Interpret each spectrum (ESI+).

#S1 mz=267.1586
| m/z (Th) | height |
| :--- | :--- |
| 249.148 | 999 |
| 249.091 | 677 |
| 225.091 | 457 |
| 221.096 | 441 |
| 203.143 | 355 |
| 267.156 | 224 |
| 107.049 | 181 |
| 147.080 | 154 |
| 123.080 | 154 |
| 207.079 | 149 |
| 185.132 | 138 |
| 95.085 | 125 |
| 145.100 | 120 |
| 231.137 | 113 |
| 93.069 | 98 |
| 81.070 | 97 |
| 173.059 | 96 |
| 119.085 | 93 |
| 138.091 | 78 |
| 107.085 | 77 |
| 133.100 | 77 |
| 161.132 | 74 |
C15H23O4+; most likely C15H22O4 as [M+H]+. No structure assigned. (p = 0.90). RT = 3.4 min.
Peak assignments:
m/z 81.070 C6H9+
m/z 93.069 C7H9+
m/z 95.085 C7H11+
m/z 107.049 C7H7O+
m/z 107.085 C8H11+
m/z 119.085 C9H11+
m/z 123.080 C8H11O+
m/z 145.100 C11H13+
m/z 147.080 C10H11O+
m/z 161.132 C12H17+
m/z 185.132 C14H17+ (loss of CH6O4)
m/z 203.143 C14H19O+ (loss of CH2O2 + H2O)
m/z 249.148 C15H21O3+ (loss of H2O)
m/z 267.156 C15H23O4+ precursor

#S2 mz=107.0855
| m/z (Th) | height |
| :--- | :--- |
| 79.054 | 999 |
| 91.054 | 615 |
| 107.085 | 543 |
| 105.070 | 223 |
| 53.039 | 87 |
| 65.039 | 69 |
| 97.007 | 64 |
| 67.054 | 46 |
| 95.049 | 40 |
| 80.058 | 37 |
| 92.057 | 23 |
Ion formula C8H11+; adduct and structure open. Possibly formed in the source. (p = 1.00). RT = 3.3 min.
Peak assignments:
m/z 53.039 C4H5+ (loss of C4H6)
m/z 65.039 C5H5+ (loss of C3H6)
m/z 67.054 C5H7+ (loss of C3H4)
m/z 79.054 C6H7+ (loss of C2H4)
m/z 91.054 C7H7+ (loss of CH4)
m/z 107.085 C8H11+ precursor

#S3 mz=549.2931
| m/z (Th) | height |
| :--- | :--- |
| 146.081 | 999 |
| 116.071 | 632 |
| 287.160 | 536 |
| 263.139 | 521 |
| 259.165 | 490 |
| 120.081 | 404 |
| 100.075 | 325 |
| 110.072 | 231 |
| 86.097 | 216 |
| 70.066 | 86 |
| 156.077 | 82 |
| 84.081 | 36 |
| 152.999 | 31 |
Ion formula C27H41N4O8+; adduct and structure open. Class: Carboxylic acids and derivatives. (p = 0.98). RT = 3.2 min.
Peak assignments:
m/z 70.066 C4H8N+
m/z 86.097 C5H12N+
m/z 100.075 C5H10NO+
m/z 110.072 C5H8N3+
m/z 116.071 C5H10NO2+
m/z 120.081 C8H10N+
m/z 146.081 C6H12NO3+
m/z 156.077 C6H10N3O2+
m/z 259.165 C12H23N2O4+
m/z 263.139 C14H19N2O3+
m/z 287.160 C13H23N2O5+

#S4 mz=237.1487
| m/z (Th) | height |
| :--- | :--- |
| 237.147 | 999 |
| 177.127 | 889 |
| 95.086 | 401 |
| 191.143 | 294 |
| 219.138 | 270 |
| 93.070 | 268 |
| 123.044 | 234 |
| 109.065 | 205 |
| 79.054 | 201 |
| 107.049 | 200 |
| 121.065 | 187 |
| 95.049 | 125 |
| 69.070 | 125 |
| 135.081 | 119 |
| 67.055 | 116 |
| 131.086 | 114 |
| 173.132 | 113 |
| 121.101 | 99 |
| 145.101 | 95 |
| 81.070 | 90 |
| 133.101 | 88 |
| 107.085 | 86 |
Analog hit: 3a-hydroxy-3,5a,9-trimethyl-2H,3H,3aH,4H,5H,5aH,6H,7H,8H,9bH-naphtho[1,2-b]furan-2-one | CC1=C2C3OC(=O)C(C)C3(O)CCC2(C)CCC1 | [M+H]+ | delta -14.0157 | -CH2. (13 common, 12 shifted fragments) Formula C14H20O3, [M+H]+. The link is tentative. RT = 3.3 min.
Peak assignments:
m/z 67.055 C5H7+
m/z 79.054 C6H7+
m/z 81.070 C6H9+
m/z 93.070 C7H9+
m/z 95.049 C6H7O+
m/z 95.086 C7H11+
m/z 107.049 C7H7O+
m/z 107.085 C8H11+
m/z 109.065 C7H9O+
m/z 121.065 C8H9O+
m/z 121.101 C9H13+
m/z 131.086 C10H11+
m/z 133.101 C10H13+
m/z 135.081 C9H11O+
m/z 145.101 C11H13+ (loss of C3H8O3)
m/z 173.132 C13H17+ (loss of CH2O2 + H2O)
m/z 177.127 C12H17O+ (loss of C2H4O2)
m/z 191.143 C13H19O+ (loss of CH2O2)
m/z 219.138 C14H19O2+ (loss of H2O)
m/z 237.147 C14H21O3+ precursor

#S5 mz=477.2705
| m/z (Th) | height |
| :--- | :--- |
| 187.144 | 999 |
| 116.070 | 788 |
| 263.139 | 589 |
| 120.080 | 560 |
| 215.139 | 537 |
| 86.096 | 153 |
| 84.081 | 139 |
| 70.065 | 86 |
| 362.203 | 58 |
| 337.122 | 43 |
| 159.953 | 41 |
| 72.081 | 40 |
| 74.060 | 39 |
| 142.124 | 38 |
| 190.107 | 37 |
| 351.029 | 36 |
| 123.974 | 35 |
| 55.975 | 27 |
C24H37N4O6+; most likely C24H36N4O6 as [M+H]+. No structure assigned. Class: Polypeptides. (p = 0.99). RT = 3.1 min.
Peak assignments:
m/z 70.065 C4H8N+
m/z 84.081 C5H10N+
m/z 86.096 C5H12N+
m/z 116.070 C5H10NO2+
m/z 120.080 C8H10N+
m/z 187.144 C9H19N2O2+
m/z 215.139 C10H19N2O3+
m/z 263.139 C14H19N2O3+
Ranked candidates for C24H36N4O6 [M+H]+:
CCC(C)C(NC(=O)C(N)C(C)O)C(=O)NC(Cc1ccccc1)C(=O)N1CCCC1C(=O)O (in silico): 0.19
CC(C)CC(NC(=O)C(N)C(C)O)C(=O)NC(Cc1ccccc1)C(=O)N1CCCC1C(=O)O (in silico): 0.03
other: 0.78

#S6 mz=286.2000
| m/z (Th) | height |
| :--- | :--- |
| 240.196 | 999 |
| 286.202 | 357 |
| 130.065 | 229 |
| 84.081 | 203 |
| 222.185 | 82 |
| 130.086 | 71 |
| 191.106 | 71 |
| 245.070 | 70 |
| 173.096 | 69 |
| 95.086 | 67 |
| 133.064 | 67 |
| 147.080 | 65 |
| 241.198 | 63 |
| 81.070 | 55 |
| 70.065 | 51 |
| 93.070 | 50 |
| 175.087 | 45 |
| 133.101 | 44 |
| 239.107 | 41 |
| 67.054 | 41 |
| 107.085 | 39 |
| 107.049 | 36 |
Ion formula C15H28NO4+; adduct and structure open. Class: Carboxylic acids and derivatives. (p = 0.98). RT = 3.2 min.
Peak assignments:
m/z 67.054 C5H7+
m/z 70.065 C4H8N+
m/z 81.070 C6H9+
m/z 84.081 C5H10N+
m/z 93.070 C7H9+
m/z 95.086 C7H11+
m/z 130.065 C9H8N+
m/z 130.086 C6H12NO2+
m/z 133.064 C9H9O+
m/z 133.101 C10H13+
m/z 147.080 C10H11O+
m/z 173.096 C12H13O+
m/z 191.106 C12H15O2+ (loss of C3H13NO2)
m/z 222.185 C14H24NO+ (loss of CH2O2 + H2O)
m/z 240.196 C14H26NO2+ (loss of CH2O2)
m/z 286.202 C15H28NO4+ precursor

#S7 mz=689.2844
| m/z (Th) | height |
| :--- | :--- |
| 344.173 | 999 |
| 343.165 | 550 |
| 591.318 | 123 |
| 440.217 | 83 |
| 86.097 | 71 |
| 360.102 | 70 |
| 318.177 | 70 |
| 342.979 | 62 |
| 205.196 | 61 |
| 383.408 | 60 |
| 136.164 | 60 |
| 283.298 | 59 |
Unknown. RT = 3.3 min

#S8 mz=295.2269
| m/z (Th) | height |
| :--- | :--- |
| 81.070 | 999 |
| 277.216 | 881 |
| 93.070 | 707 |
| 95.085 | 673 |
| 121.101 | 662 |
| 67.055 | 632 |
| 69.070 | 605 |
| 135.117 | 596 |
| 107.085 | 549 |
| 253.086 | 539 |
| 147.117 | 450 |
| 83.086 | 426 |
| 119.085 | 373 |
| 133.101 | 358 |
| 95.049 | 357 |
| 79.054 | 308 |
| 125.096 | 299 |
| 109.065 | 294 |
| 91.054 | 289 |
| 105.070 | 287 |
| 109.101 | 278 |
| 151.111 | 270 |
Ion formula C18H31O3+; adduct and structure open. (p = 1.00). RT = 3.5 min.
Peak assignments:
m/z 67.055 C5H7+
m/z 69.070 C5H9+
m/z 79.054 C6H7+
m/z 81.070 C6H9+
m/z 83.086 C6H11+
m/z 91.054 C7H7+
m/z 93.070 C7H9+
m/z 95.049 C6H7O+
m/z 95.085 C7H11+
m/z 105.070 C8H9+
m/z 107.085 C8H11+
m/z 109.065 C7H9O+
m/z 109.101 C8H13+
m/z 119.085 C9H11+
m/z 121.101 C9H13+
m/z 125.096 C8H13O+
m/z 133.101 C10H13+
m/z 135.117 C10H15+
m/z 147.117 C11H15+
m/z 151.111 C10H15O+
m/z 277.216 C18H29O2+ (loss of H2O)

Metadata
Organism or sample type: Mus musculus
Instrument: Q Exactive
Material: stool
Sleep: sleep deprivation
Latitude and longitude as deposited: 42.06 N, 87.67 W
Extract: methanol-water (1:1)
Time: pre sleep deprivation
Strain: C57BL/6N
Treatment: MV
Method: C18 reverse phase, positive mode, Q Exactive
Data set: ONR Primary - Stool
Keywords: sleep, GNPS, ONR, Stool, Metabolomics
Accession: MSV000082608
